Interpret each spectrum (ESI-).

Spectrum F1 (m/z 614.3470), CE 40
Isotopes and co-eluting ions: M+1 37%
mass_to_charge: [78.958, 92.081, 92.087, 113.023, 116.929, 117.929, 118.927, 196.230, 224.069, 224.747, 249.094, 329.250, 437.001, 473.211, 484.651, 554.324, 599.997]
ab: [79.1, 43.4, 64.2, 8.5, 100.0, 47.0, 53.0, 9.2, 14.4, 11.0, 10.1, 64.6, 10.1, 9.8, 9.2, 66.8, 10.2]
Lipid: LPC 22:5 (C30H52NO7P, [M+HCOO]-). Retention time: 13.4 min.
Peak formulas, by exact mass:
- 78.958 = O3P-
- 224.069 = C7H15NO5P-
- 329.250 = C22H33O2-

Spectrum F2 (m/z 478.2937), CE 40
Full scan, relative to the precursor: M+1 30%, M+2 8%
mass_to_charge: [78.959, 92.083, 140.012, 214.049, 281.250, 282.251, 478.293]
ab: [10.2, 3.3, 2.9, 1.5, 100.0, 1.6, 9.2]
[M-H]- of LPE 18:1, C23H46NO7P (rule-based lipid annotation). Double-bond position and branching are not determined. Retention time: 13.5 min.
Peak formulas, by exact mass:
- 78.959 = O3P-
- 281.250 = C18H33O2-
- 478.293 = C23H45NO7P- (precursor)

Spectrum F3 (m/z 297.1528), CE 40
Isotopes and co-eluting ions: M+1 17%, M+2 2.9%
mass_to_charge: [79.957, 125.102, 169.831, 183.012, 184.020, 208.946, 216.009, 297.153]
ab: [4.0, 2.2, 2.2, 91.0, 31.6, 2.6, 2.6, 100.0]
C16H25O3S-; most likely C16H26O3S as [M-H]-. No structure assigned. Class: Benzene and substituted derivatives. Confidence 0.98. Retention time: 13.4 min.
Structure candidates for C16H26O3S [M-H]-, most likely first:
- 4-decan-3-ylbenzenesulfonic acid, CCCCCCCC(CC)c1ccc(S(=O)(=O)O)cc1 (19%)
- 4-decan-2-ylbenzenesulfonic acid, CCCCCCCCC(C)c1ccc(S(=O)(=O)O)cc1 (7%)
- 4-decylbenzenesulfonic acid, CCCCCCCCCCc1ccc(S(=O)(=O)O)cc1 (5%)
- 4-decan-5-ylbenzenesulfonic acid, CCCCCC(CCCC)c1ccc(S(=O)(=O)O)cc1 (4%)
- C10-LAS, CCCCCCC(CCC)c1ccc(S(=O)(=O)O)cc1 (4%)
- other (61%)
Peak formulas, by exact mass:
- 183.012 = C8H7O3S-
- 184.020 = C8H8O3S-•
- 297.153 = C16H25O3S- (precursor)

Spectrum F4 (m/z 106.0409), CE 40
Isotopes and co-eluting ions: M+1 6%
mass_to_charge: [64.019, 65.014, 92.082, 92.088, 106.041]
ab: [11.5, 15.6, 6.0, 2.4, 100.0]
C5H4N3-; most likely C5H5N3 as [M-H]-. No structure assigned. Confidence 0.98. Retention time: 13.5 min.
Structure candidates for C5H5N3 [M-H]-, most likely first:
- 2-(1-aminoethylidene)propanedinitrile, CC(N)=C(C#N)C#N (6%)
- CC(CC#N)=NC#N (in silico) (5%)
- other (89%)
Peak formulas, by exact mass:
- 64.019 = C4H2N-
- 65.014 = C3HN2-
- 106.041 = C5H4N3- (precursor)

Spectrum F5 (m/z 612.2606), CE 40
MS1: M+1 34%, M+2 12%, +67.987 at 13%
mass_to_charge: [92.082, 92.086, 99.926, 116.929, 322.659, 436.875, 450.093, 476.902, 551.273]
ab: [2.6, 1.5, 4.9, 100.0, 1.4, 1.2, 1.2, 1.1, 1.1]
No annotation. Retention time: 13.4 min.

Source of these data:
Sample origin: Canis lupus familiaris
Mass spectrometer: Thermo Q Exactive Orbitrap
Material: serum
Run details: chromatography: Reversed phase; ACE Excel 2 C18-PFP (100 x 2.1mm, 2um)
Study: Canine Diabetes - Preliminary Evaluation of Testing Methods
